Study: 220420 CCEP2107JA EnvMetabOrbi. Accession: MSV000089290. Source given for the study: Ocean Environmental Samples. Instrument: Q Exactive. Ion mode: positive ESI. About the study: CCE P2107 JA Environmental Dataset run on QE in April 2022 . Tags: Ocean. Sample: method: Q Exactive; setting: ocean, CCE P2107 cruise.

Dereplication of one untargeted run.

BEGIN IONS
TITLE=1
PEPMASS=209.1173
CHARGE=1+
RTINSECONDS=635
209.1166 999 precursor
111.0441 382 C6H7O2+
181.1225 360 C11H17O2+
111.0808 306 C7H11O+
191.1077 292 C12H15O2+
125.0598 247 C7H9O2+
153.0548 231 C8H9O3+
93.0699 216 C7H9+
107.0855 211 C8H11+
153.0910 194 C9H13O2+
149.0965 191 C10H13O+
83.0495 191 C5H7O+
81.0702 187 C6H9+
97.0648 170 C6H9O+
95.0855 152 C7H11+
121.1015 145 C9H13+
99.0804 142 C6H11O+
163.1121 139 C11H15O+
194.1094 132
135.1166 126 C10H15+
163.0976 114
191.1437 110
133.1010 106 C10H13+
109.1013 103 C8H13+
127.0756 89 C7H11O2+
150.0661 88
151.1113 86 C10H15O+
91.8936 85
END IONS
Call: Composition C12H17O3+; not identified further.

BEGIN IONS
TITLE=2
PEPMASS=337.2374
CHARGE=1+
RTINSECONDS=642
305.2115 999 C19H29O3+
151.0968 785 C6H15O4+
89.0599 647
152.1002 380
149.0964 358 C10H13O+
90.0632 180
137.0962 123 C9H13O+
163.1119 113 C11H15O+
121.1012 105 C9H13+
133.0860 103
109.1011 100 C8H13+
109.0650 85 C7H9O+
95.0857 84 C7H11+
93.0700 80 C7H9+
85.1013 72 C6H13+
134.0894 68
81.0701 68 C6H9+
337.2366 66 precursor
107.0857 64 C8H11+
273.1854 58 C18H25O2+
153.1279 54 C10H17O+
103.0754 51 C5H11O2+
86.1047 51
119.0854 50 C9H11+
135.0807 49 C9H11O+
133.1010 48 C10H13+
181.1224 47 C11H17O2+
177.1278 43 C12H17O+
END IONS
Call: Likely formula C20H32O4 ([M+H]+, ion C20H33O4+).

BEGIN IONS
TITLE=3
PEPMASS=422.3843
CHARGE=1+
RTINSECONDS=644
377.3262 999 C21H45O5+
89.0599 655
195.1227 642 C8H19O5+
133.0860 358
422.3835 198 precursor
227.2006 193 C14H27O2+
85.1014 175 C6H13+
177.1124 128
149.0235 113
109.1009 97 C8H13+
95.0858 81 C7H11+
81.0701 79 C6H9+
107.0858 70 C8H11+
87.0440 67 C4H7O2+
83.0856 66 C6H11+
123.1168 62 C9H15+
99.0804 60 C6H11O+
121.1002 60
161.0972 60
93.0698 56 C7H9+
119.0858 56 C9H11+
213.1856 56 C13H25O2+
165.0906 55
105.0700 55 C8H9+
400.6620 53
109.0648 48 C7H9O+
85.0654 43 C5H9O+
END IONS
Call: Likely formula C23H48O5 ([M+NH4]+, ion C23H52NO5+).
Candidates for C23H48O5 [M+NH4]+, with the chance of each: 0.45 2-[2-[2-(2-pentadecoxyethoxy)ethoxy]ethoxy]ethanol, CCCCCCCCCCCCCCCOCCOCCOCCOCCO; 0.03 CCCCCCCCCCCC(C)CCOCCOCCOCCOCCO (in silico); 0.52 something else

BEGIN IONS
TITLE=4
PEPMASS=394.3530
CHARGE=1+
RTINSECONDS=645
89.0599 999
195.1229 736 C8H19O5+
377.3265 628 C21H45O5+
133.0861 558
85.1014 319 C6H13+
177.1122 117
151.0967 77 C6H15O4+
107.0704 51 C4H11O3+
END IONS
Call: Likely formula C21H44O5 ([M+NH4]+, ion C21H48NO5+).
Candidates for C21H44O5 [M+NH4]+, with the chance of each: 0.39 2-[2-[2-(2-tridecoxyethoxy)ethoxy]ethoxy]ethanol, CCCCCCCCCCCCCOCCOCCOCCOCCO; 0.11 2-[2-[2-[2-(11-methyldodecoxy)ethoxy]ethoxy]ethoxy]ethanol, CC(C)CCCCCCCCCCOCCOCCOCCOCCO; 0.03 CCCCCCCCCC(C)CCOCCOCCOCCOCCO (in silico); 0.47 something else

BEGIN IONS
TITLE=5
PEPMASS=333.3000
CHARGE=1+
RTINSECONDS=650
89.0598 999
151.0967 544 C6H15O4+
85.1014 388 C6H13+
133.0859 185
104.9681 127
95.0855 115 C7H11+
83.0857 94 C6H11+
109.1012 84 C8H13+
107.0855 79 C8H11+
85.0650 76 C5H9O+
122.9782 70
119.0856 66 C9H11+
123.1166 63 C9H15+
121.1012 62 C9H13+
93.0700 62 C7H9+
105.0701 59 C8H9+
107.0704 54 C4H11O3+
301.2175 53
131.0855 53
81.0701 50 C6H9+
188.7850 49
159.1179 49
83.0494 46 C5H7O+
161.0970 46
END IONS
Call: Likely formula C19H40O4 ([M+H]+, ion C19H41O4+).
Candidates for C19H40O4 [M+H]+, with the chance of each: 0.51 2-[2-(2-tridecoxyethoxy)ethoxy]ethanol, CCCCCCCCCCCCCOCCOCCOCCO; 0.49 something else

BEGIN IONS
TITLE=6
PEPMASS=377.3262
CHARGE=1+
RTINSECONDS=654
89.0598 999
195.1229 598 C8H19O5+
133.0860 495
177.1126 79
151.0964 74 C6H15O4+
107.0702 72 C4H11O3+
END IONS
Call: Likely formula C21H44O5 ([M+H]+, ion C21H45O5+).
Candidates for C21H44O5 [M+H]+, with the chance of each: 0.46 2-[2-[2-(2-tridecoxyethoxy)ethoxy]ethoxy]ethanol, CCCCCCCCCCCCCOCCOCCOCCOCCO; 0.03 2-[2-[2-[2-(11-methyldodecoxy)ethoxy]ethoxy]ethoxy]ethanol, CC(C)CCCCCCCCCCOCCOCCOCCOCCO; 0.51 something else

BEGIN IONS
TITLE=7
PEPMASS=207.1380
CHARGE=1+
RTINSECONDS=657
207.1380 999 precursor
119.0494 190 C8H7O+
165.1139 108
165.1276 95 C11H17O+
119.0856 88 C9H11+
133.1012 65 C10H13+
110.0713 55
197.1705 48
91.9907 44
91.0539 40 C7H7+
75.9075 40
END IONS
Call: Likely formula C13H18O2 ([M+H]+, ion C13H19O2+).
Candidates for C13H18O2 [M+H]+, with the chance of each: 0.25 2-Phenylpropyl isobutyrate, CC(C)C(=O)OCC(C)c1ccccc1; 0.03 2-Phenylpropyl butyrate, CCCC(=O)OCC(C)c1ccccc1; 0.72 something else

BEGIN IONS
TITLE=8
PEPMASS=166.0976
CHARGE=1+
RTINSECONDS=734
124.0871 999 C6H10N3+
125.0823 276
166.0976 236 precursor
125.0713 75 C6H9N2O+
149.0822 47
END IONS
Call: Likely formula C8H11N3O ([M+H]+, ion C8H12N3O+).
Candidates for C8H11N3O [M+H]+, with the chance of each: 0.08 N-(2,5-dimethylpyrimidin-4-yl)acetamide, CC(=O)Nc1nc(C)ncc1C (in silico); 0.06 N-(2,6-dimethylpyrimidin-4-yl)acetamide, CC(=O)Nc1cc(C)nc(C)n1 (in silico); 0.06 N-(4,6-dimethylpyrimidin-2-yl)acetamide, CC(=O)Nc1nc(C)cc(C)n1; 0.80 something else

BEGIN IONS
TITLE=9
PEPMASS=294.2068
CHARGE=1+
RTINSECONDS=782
221.1174 999 C13H17O3+
203.1067 430
161.0962 348 C11H13O+
165.0548 186 C9H9O3+
175.1119 98 C12H15O+
179.1066 76 C11H15O2+
END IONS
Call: Composition C17H28NO3+; not identified further. Likely class: Benzene and substituted derivatives.

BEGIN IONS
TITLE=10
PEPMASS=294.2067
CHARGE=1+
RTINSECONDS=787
221.1173 999 C13H17O3+
203.1066 427
161.0961 353 C11H13O+
165.0547 171 C9H9O3+
175.1118 86 C12H15O+
179.1067 83 C11H15O2+
END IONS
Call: Composition C17H28NO3+; not identified further.

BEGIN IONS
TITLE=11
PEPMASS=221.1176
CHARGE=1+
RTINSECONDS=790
221.1169 999 precursor
165.0548 958 C9H9O3+
179.1068 719 C11H15O2+
161.0965 549 C11H13O+
90.9768 300
175.1115 209 C12H15O+
137.0598 125 C8H9O2+
203.1070 109 C13H15O2+
193.1222 79 C12H17O2+
133.1007 62 C10H13+
119.0861 49 C9H11+
133.8875 42
END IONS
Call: Composition C13H17O3+; not identified further.

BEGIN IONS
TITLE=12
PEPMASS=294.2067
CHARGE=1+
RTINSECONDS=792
221.1173 999 C13H17O3+
203.1067 390
161.0962 339 C11H13O+
165.0547 170 C9H9O3+
175.1118 93 C12H15O+
179.1068 74 C11H15O2+
END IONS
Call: Composition C17H28NO3+; not identified further.

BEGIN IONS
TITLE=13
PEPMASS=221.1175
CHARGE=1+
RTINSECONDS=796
221.1167 999 precursor
165.0548 896 C9H9O3+
161.0963 663 C11H13O+
179.1069 591 C11H15O2+
203.1064 237 C13H15O2+
137.0597 211 C8H9O2+
175.1126 201 C12H15O+
90.9767 155
147.0809 80 C10H11O+
193.1230 66 C12H17O2+
163.0758 60 C10H11O2+
151.0760 57 C9H11O2+
87.0445 55 C4H7O2+
175.0763 49 C11H11O2+
129.0698 43 C10H9+
133.0639 41
161.1335 41
97.0400 38
END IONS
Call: Composition C13H17O3+; not identified further.

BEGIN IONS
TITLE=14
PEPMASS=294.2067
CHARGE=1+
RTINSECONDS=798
221.1174 999 C13H17O3+
203.1067 398
161.0962 333 C11H13O+
165.0548 175 C9H9O3+
175.1120 82 C12H15O+
179.1068 77 C11H15O2+
END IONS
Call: Composition C17H28NO3+; not identified further.

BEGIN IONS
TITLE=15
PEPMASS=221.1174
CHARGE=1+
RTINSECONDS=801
221.1167 999 precursor
165.0547 821 C9H9O3+
161.0961 655 C11H13O+
179.1066 571 C11H15O2+
137.0597 241 C8H9O2+
203.1065 188 C13H15O2+
175.1121 171 C12H15O+
90.9770 138
193.1220 124 C12H17O2+
147.0806 120 C10H11O+
133.1012 110 C10H13+
105.0700 65 C8H9+
119.0855 54 C9H11+
99.0444 49 C5H7O2+
195.8455 48
175.0753 48 C11H11O2+
87.0444 47 C4H7O2+
117.0697 45 C9H9+
147.1179 44 C11H15+
END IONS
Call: Composition C13H17O3+; not identified further.

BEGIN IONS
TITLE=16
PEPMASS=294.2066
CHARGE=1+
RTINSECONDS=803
221.1174 999 C13H17O3+
203.1066 417
161.0962 329 C11H13O+
165.0548 189 C9H9O3+
175.1117 99 C12H15O+
179.1068 75 C11H15O2+
END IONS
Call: Composition C17H28NO3+; not identified further.

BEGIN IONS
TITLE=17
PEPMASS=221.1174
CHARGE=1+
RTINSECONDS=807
221.1164 999 precursor
165.0547 799 C9H9O3+
161.0962 755 C11H13O+
179.1069 670 C11H15O2+
137.0598 236 C8H9O2+
175.1118 230 C12H15O+
90.9768 212
203.1068 210 C13H15O2+
133.1010 123 C10H13+
193.1216 110 C12H17O2+
85.0287 93 C4H5O2+
109.0649 81 C7H9O+
105.0698 79 C8H9+
119.0854 79 C9H11+
147.0808 77 C10H11O+
175.0760 73 C11H11O2+
151.0753 62 C9H11O2+
206.1626 59
137.0955 59 C9H13O+
203.0684 57
91.8919 54
151.1125 54 C10H15O+
83.0493 54 C5H7O+
121.0652 54 C8H9O+
135.1172 53 C10H15+
203.1429 47
111.0189 47
161.0601 44 C10H9O2+
END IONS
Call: Composition C13H17O3+; not identified further.

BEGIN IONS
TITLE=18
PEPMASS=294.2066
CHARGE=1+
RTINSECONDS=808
221.1175 999 C13H17O3+
203.1067 444
161.0963 341 C11H13O+
165.0548 190 C9H9O3+
175.1119 91 C12H15O+
179.1068 77 C11H15O2+
END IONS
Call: Composition C17H28NO3+; not identified further.

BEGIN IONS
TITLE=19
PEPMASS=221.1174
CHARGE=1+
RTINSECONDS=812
221.1165 999 precursor
165.0547 784 C9H9O3+
161.0962 705 C11H13O+
179.1066 574 C11H15O2+
203.1062 255 C13H15O2+
175.1115 200 C12H15O+
137.0594 195 C8H9O2+
90.9767 155
119.0854 96 C9H11+
147.0807 87 C10H11O+
133.1013 87 C10H13+
206.1616 83
193.1221 77 C12H17O2+
105.0699 76 C8H9+
137.0962 69 C9H13O+
147.1169 66 C11H15+
121.0647 58 C8H9O+
161.1325 53
151.0759 52 C9H11O2+
123.0804 49 C8H11O+
83.9549 42
157.1014 41 C12H13+
183.1286 40
94.9947 39
125.0599 36 C7H9O2+
END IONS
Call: Composition C13H17O3+; not identified further.

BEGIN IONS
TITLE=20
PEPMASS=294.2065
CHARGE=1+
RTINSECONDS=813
221.1175 999 C13H17O3+
203.1067 392
161.0962 305 C11H13O+
165.0549 179 C9H9O3+
175.1119 86 C12H15O+
179.1070 72 C11H15O2+
END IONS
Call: Composition C17H28NO3+; not identified further. Likely class: Benzene and substituted derivatives.

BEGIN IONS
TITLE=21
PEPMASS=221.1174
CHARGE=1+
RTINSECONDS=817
221.1163 999 precursor
161.0962 853 C11H13O+
179.1068 661 C11H15O2+
165.0547 613 C9H9O3+
203.1069 328 C13H15O2+
175.1122 285 C12H15O+
137.0597 152 C8H9O2+
193.1224 142 C12H17O2+
90.9766 133
147.0804 129 C10H11O+
206.1622 109
133.1012 92 C10H13+
161.1320 87
83.0495 86 C5H7O+
105.0698 80 C8H9+
203.0696 74
119.0853 70 C9H11+
151.0750 70 C9H11O2+
161.0596 69 C10H9O2+
157.1004 68 C12H13+
135.0810 66 C9H11O+
165.0905 63 C10H13O2+
109.0652 61 C7H9O+
203.1440 60
121.1019 54 C9H13+
91.0542 51 C7H7+
159.1172 48 C12H15+
107.0493 48 C7H7O+
END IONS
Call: Composition C13H17O3+; not identified further.

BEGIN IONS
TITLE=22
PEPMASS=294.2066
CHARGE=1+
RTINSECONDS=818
221.1175 999 C13H17O3+
203.1067 407
161.0963 354 C11H13O+
165.0549 173 C9H9O3+
179.1068 87 C11H15O2+
175.1119 84 C12H15O+
END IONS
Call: Composition C17H28NO3+; not identified further. Likely class: Benzene and substituted derivatives.
